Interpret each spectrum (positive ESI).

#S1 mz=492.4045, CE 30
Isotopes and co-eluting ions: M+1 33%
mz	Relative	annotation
162.029	1
130.095	1
103.131	2
102.127	100	C6H16N+
99.881	1
88.112	2
78.015	1
Identity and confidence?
Ion formula probably C30H54NO4+. Confidence 0.65. RT = 23.8 min

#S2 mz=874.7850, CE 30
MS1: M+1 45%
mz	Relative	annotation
801.966	26
799.136	25
743.855	25
589.519	100	C38H69O4+
576.310	27
575.504	50
152.028	32
147.960	27
Annotation?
[M+NH4]+ of TG 52:3, C55H100O6 (rule-based lipid annotation). RT = 24.0 min

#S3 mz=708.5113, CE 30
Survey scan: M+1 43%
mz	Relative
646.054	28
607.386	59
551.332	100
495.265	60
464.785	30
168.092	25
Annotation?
Not annotated. RT = 24.5 min

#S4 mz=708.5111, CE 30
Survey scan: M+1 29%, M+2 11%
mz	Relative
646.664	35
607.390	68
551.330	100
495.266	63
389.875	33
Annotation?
Not annotated. RT = 24.9 min

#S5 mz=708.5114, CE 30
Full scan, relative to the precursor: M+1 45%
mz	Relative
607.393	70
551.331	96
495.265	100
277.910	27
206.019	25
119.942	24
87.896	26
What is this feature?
Not annotated. RT = 25.2 min

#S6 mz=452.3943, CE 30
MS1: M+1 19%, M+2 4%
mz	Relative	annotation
257.148	37
239.149	78	C10H23O6+
136.160	39
133.086	100
89.060	61
83.052	30
Annotation?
C24H54NO6+; most likely C24H50O6 as [M+NH4]+. No structure assigned. Likely class: Organooxygen compounds. Confidence 0.93. RT = 25.3 min.
Possible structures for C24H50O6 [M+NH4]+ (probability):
  CCCCCCCCCCCCCCOCCOCCOCCOCCOCCO, p=0.30
  CCCCCCCCCCCCC(C)OCCOCCOCCOCCOCCO (in silico), p=0.06
  CCCCCCCCCCCC(CC)OCCOCCOCCOCCOCCO (in silico), p=0.03
  something else, p=0.61

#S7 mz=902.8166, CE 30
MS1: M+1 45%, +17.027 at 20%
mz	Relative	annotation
702.388	44
617.538	41	C39H71NO4+•
603.532	100	C39H71O4+
579.634	48
293.176	35	C20H23NO+•
Which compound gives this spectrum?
Composition C57H108NO6+; not identified further. Likely class: Glycerolipids. Confidence 1.00. RT = 25.4 min

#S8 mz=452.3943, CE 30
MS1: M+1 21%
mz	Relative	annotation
444.182	30
372.457	28
250.124	27
239.149	66	C10H23O6+
163.971	29
133.086	90
89.060	100
73.026	28
Which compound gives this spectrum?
C24H54NO6+; most likely C24H50O6 as [M+NH4]+. No structure assigned. Likely class: Organooxygen compounds. Confidence 0.93. RT = 25.7 min.
Possible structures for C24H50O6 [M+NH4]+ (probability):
  CCCCCCCCCCCCCCOCCOCCOCCOCCOCCO, p=0.30
  CCCCCCCCCCCCC(C)OCCOCCOCCOCCOCCO (in silico), p=0.06
  CCCCCCCCCCCC(CC)OCCOCCOCCOCCOCCO (in silico), p=0.03
  something else, p=0.61

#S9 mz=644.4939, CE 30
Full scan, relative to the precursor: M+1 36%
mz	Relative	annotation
640.056	16
266.099	15
250.756	16
217.928	16
177.112	33	C8H17O4+
133.086	92	C6H13O3+
125.012	16
96.920	15
89.060	100	C4H9O2+
Identity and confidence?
C32H70NO11+; most likely C32H66O11 as [M+NH4]+. No structure assigned. Likely class: Organooxygen compounds. Confidence 0.94. RT = 25.9 min.
Possible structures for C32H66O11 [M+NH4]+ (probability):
  CCCCCCCCCCCCOCCOCCOCCOCCOCCOCCOCCOCCOCCOCCO, p=0.45
  CCCCCCCCCCCCC(O)COCCOCCOCCOCCOCCOCCOCCOCCOCCO, p=0.03
  something else, p=0.52

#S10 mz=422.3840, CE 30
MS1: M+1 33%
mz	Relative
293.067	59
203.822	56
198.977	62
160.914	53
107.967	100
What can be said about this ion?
Unknown. RT = 25.9 min

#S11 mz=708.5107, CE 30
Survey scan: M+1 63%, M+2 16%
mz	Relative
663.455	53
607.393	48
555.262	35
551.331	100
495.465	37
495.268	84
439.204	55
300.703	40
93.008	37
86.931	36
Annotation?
No confident match or formula. RT = 26.1 min

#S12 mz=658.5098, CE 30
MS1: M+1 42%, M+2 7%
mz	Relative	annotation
177.112	21	C8H17O4+
143.821	9
133.086	82	C6H13O3+
89.060	100	C4H9O2+
Identity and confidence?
C33H72NO11+; most likely C33H68O11 as [M+NH4]+. No structure assigned. Confidence 0.94. RT = 26.2 min.
Possible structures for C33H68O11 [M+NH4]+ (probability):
  C13-Alcohol-10-ethoxylate, CCCCCCCCCCCCCOCCOCCOCCOCCOCCOCCOCCOCCOCCOCCO, p=0.30
  CC(C)CCCCCCCCCCOCCOCCOCCOCCOCCOCCOCCOCCOCCOCCO, p=0.04
  something else, p=0.66

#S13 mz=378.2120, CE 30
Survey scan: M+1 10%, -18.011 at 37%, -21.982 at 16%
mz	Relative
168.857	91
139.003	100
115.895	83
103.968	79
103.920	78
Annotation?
Not annotated. RT = 26.3 min

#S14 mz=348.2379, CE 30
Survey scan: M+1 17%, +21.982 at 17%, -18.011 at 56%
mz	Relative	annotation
106.964	80
97.065	62	C6H9O+
88.112	100	C5H14N+
68.079	72
Which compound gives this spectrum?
Composition C17H34NO6+; not identified further. Confidence 0.90. RT = 26.4 min

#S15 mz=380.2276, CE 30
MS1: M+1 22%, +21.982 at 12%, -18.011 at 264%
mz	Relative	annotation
169.085	15	C9H13O3+
157.086	17	C8H13O3+
137.097	13	C9H13O+
131.071	32	C6H11O3+
127.075	12	C7H11O2+
125.060	15	C7H9O2+
123.080	41	C8H11O+
121.101	17	C9H13+
115.075	64	C6H11O2+
113.059	78	C6H9O2+
111.080	37	C7H11O+
111.044	19	C6H7O2+
109.065	17	C7H9O+
101.060	71	C5H9O2+
99.080	13	C6H11O+
99.044	86	C5H7O2+
97.065	100	C6H9O+
95.085	27	C7H11+
93.070	17	C7H9+
74.096	36
73.065	23	C4H9O+
71.049	20	C4H7O+
69.070	18	C5H9+
60.081	17
59.060	31
59.049	29	C3H7O+
57.033	20	C3H5O+
55.054	15	C4H7+
Annotation?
Composition C17H34NO8+; not identified further. Confidence 0.97. RT = 26.8 min

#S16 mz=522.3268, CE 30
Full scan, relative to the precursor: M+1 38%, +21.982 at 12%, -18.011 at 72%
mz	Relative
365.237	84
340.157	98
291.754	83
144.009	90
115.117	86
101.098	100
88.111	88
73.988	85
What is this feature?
Not annotated. RT = 26.9 min

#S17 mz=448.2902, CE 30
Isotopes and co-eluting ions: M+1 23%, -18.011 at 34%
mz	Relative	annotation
169.086	11	C9H13O3+
157.086	6	C8H13O3+
141.090	7	C8H13O2+
139.075	6	C8H11O2+
137.096	6	C9H13O+
127.075	4	C7H11O2+
125.060	5	C7H9O2+
123.080	17	C8H11O+
121.101	6	C9H13+
115.075	12	C6H11O2+
113.060	17	C6H9O2+
111.080	9	C7H11O+
109.101	5	C8H13+
109.065	8	C7H9O+
102.128	11
101.059	14	C5H9O2+
99.080	5	C6H11O+
99.044	29	C5H7O2+
97.065	28	C6H9O+
95.085	6	C7H11+
95.049	5	C6H7O+
93.070	4
88.112	100
74.096	13
71.049	4
60.081	5
59.060	21
57.033	5	C3H5O+
Identity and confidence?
Composition C22H42NO8+; not identified further. Confidence 0.93. RT = 27.0 min

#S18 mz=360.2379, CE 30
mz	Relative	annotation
219.961	40
99.044	45	C5H7O2+
97.065	46	C6H9O+
88.112	100	C5H14N+
Best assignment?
Composition C18H34NO6+; not identified further. Confidence 0.92. RT = 27.6 min

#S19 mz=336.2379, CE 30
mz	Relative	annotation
330.047	30
151.114	36
115.075	56	C6H11O2+
101.060	100	C5H9O2+
97.065	91	C6H9O+
95.084	31
Identity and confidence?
Composition C16H34NO6+; not identified further. Confidence 0.99. RT = 27.7 min

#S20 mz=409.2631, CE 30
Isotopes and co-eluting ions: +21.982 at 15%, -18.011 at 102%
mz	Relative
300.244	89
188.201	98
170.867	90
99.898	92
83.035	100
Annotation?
No confident match or formula. RT = 27.7 min

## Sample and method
Sample origin: Caenorhabditis elegans
Instrument: Thermo Orbitrap ID-X Tribrid
Method: positive mode lipidomics, C18
Medium: NGM plates with OP50, 51 mM NaCl
Material: whole worms (day 1 adults)
Genotype: wild type
Time: day 1 adult
Sample metadata: sample source: C.Elegans tissue
Study: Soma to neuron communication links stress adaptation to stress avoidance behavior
